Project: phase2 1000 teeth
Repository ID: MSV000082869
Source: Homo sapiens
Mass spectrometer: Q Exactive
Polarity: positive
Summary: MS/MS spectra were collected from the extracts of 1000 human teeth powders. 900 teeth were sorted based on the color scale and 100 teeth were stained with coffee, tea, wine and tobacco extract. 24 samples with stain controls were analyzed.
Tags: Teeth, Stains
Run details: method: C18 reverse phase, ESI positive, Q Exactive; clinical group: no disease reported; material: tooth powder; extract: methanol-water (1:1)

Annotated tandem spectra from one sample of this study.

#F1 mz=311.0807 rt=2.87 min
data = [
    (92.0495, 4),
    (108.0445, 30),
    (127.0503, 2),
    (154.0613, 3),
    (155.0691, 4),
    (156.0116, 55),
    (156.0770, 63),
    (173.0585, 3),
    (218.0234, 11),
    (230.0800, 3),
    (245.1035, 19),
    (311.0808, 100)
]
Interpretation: Putatively Sulfadimethoxine (C12H14N4O4S, [M+H]+): COc1cc(NS(=O)(=O)c2ccc(N)cc2)nc(OC)n1. Compound class: Benzenoids / Benzene and substituted derivatives.
Peak assignments: 92.0495: C6H6N+ (piece *c1ccc(N)cc1); 108.0445: C6H6NO+; 127.0503: C5H7N2O2+; 154.0613: C6H8N3O2+ (piece *Nc1cc(OC)nc(OC)n1); 156.0116: C6H6NO2S+ (piece *S(=O)(=O)c1ccc(N)cc1); 156.0770: C6H10N3O2+ (piece *Nc1cc(OC)nc(OC)n1); 218.0234: C6H8N3O4S+ (piece *S(=O)(=O)Nc1cc(OC)nc(OC)n1); 245.1035: C12H13N4O2+ (loss of H2O2S); 311.0808: C12H15N4O4S+ (precursor)

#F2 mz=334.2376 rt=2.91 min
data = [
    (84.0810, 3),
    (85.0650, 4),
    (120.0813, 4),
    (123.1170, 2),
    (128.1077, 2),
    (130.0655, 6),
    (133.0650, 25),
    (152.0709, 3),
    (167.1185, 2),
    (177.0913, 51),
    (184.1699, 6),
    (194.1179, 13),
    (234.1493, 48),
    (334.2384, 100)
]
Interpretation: C20H32NO3+; most likely C20H31NO3 as [M+H]+. No structure assigned. Likely class: Benzene and substituted derivatives. Estimated probability 0.88.
Peak assignments: 84.0810: C5H10N+; 85.0650: C5H9O+; 120.0813: C8H10N+; 130.0655: C9H8N+; 133.0650: C9H9O+; 152.0709: C8H10NO2+; 177.0913: C11H13O2+; 184.1699: C11H22NO+; 194.1179: C11H16NO2+; 234.1493: C14H20NO2+; 334.2384: C20H32NO3+ (precursor)

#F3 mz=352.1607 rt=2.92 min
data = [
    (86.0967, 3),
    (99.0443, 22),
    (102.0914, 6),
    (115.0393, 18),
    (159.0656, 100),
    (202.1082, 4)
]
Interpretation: Composition C14H26NO9+; not identified further. Likely class: Carboxylic acids and derivatives. Estimated probability 0.99.
Peak assignments: 99.0443: C5H7O2+; 115.0393: C5H7O3+; 159.0656: C7H11O4+

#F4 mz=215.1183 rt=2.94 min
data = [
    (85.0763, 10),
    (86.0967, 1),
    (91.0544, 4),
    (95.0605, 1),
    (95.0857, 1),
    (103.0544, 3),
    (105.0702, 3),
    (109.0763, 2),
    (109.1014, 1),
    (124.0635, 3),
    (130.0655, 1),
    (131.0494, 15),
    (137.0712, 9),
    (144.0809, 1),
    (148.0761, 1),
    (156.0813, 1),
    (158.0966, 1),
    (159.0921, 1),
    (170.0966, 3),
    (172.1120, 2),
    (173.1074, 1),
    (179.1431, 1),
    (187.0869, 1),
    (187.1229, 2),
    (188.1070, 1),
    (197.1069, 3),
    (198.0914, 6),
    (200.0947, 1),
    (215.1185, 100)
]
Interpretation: C13H15N2O+; most likely C13H14N2O as [M+H]+. No structure assigned. Estimated probability 0.86.
Peak assignments: 85.0763: C4H9N2+; 91.0544: C7H7+; 95.0605: C5H7N2+; 95.0857: C7H11+; 103.0544: C8H7+; 105.0702: C8H9+; 109.0763: C6H9N2+; 124.0635: C6H8N2O+•; 130.0655: C9H8N+ (loss of C4H7NO); 131.0494: C9H7O+ (loss of C4H8N2); 137.0712: C7H9N2O+ (loss of C6H6); 144.0809: C10H10N+ (loss of C3H5NO); 148.0761: C9H10NO+ (loss of C4H5N); 156.0813: C11H10N+ (loss of C2H5NO); 158.0966: C11H12N+ (loss of C2H3NO); 159.0921: C10H11N2+ (loss of C3H4O); 170.0966: C12H12N+ (loss of CH3NO); 172.1120: C12H14N+ (loss of HNCO); 173.1074: C11H13N2+ (loss of C2H2O); 187.0869: C11H11N2O+ (loss of C2H4); 187.1229: C12H15N2+ (loss of CO); 188.1070: C12H14NO+ (loss of HCN); 197.1069: C13H13N2+ (loss of H2O); 198.0914: C13H12NO+ (loss of NH3); 215.1185: C13H15N2O+ (precursor)

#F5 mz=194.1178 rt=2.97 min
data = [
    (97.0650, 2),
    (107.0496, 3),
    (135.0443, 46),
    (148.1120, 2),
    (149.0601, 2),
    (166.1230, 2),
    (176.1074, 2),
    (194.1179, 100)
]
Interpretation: Composition C11H16NO2+; not identified further. Estimated probability 1.00.
Peak assignments: 107.0496: C7H7O+ (loss of C4H9NO); 135.0443: C8H7O2+ (loss of C3H9N); 148.1120: C10H14N+ (loss of CH2O2); 176.1074: C11H14NO+ (loss of H2O); 194.1179: C11H16NO2+ (precursor)

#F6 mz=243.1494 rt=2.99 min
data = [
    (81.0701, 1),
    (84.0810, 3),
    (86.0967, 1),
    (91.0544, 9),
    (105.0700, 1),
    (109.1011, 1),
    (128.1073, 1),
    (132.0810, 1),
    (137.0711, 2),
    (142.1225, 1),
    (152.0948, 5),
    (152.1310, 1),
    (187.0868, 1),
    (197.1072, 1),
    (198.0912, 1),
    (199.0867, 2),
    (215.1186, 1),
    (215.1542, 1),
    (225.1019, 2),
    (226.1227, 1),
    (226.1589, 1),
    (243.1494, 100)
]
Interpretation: C15H19N2O+; most likely C15H18N2O as [M+H]+. No structure assigned. Estimated probability 0.81.
Peak assignments: 81.0701: C6H9+; 84.0810: C5H10N+; 86.0967: C5H12N+; 91.0544: C7H7+; 105.0700: C8H9+; 109.1011: C8H13+; 128.1073: C7H14NO+; 132.0810: C9H10N+; 137.0711: C7H9N2O+; 152.0948: C8H12N2O+•; 187.0868: C11H11N2O+ (loss of C4H8); 197.1072: C13H13N2+ (loss of C2H6O); 198.0912: C13H12NO+ (loss of C2H7N); 199.0867: C12H11N2O+ (loss of C3H8); 215.1186: C13H15N2O+ (loss of C2H4); 215.1542: C14H19N2+ (loss of CO); 226.1227: C15H16NO+ (loss of NH3); 243.1494: C15H19N2O+ (precursor)

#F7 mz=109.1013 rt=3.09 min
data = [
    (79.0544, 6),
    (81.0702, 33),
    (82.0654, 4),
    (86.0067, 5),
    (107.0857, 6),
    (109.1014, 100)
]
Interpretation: Composition C8H13+; not identified further. Estimated probability 1.00.
Peak assignments: 79.0544: C6H7+ (loss of C2H6); 81.0702: C6H9+ (loss of C2H4); 109.1014: C8H13+ (precursor)
Candidates for C8H14O [M+H-H2O]+, with the chance of each: bicyclo[4.2.0]octan-1-ol, OC12CCCCC1CC2 (6%); 1-prop-1-enylcyclopentan-1-ol, CC=CC1(O)CCCC1 (3%); something else (91%)

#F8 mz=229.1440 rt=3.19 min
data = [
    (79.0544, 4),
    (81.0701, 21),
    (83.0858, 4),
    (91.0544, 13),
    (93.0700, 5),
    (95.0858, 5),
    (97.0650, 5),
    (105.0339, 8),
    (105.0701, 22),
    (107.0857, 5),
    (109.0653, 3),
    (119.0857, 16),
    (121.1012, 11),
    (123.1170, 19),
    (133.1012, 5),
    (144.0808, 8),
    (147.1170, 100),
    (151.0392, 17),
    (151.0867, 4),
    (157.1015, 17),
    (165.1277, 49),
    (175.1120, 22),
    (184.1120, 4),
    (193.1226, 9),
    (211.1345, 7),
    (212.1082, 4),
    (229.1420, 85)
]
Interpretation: Tentative: FA 12:2;O2 (C12H20O4, [M+H]+). Compound class: fatty acid.
Peak assignments: 79.0544: C6H7+; 81.0701: C6H9+; 83.0858: C6H11+; 91.0544: C7H7+; 93.0700: C7H9+; 95.0858: C7H11+; 97.0650: C6H9O+; 105.0701: C8H9+; 107.0857: C8H11+; 109.0653: C7H9O+; 119.0857: C9H11+; 121.1012: C9H13+; 123.1170: C9H15+; 133.1012: C10H13+ (loss of C2H8O4); 147.1170: C11H15+ (loss of CH6O4); 157.1015: C12H13+ (loss of H8O4); 165.1277: C11H17O+ (loss of CH2O2 + H2O); 175.1120: C12H15O+ (loss of 3 H2O); 193.1226: C12H17O2+ (loss of 2 H2O); 229.1420: C12H21O4+ (precursor)
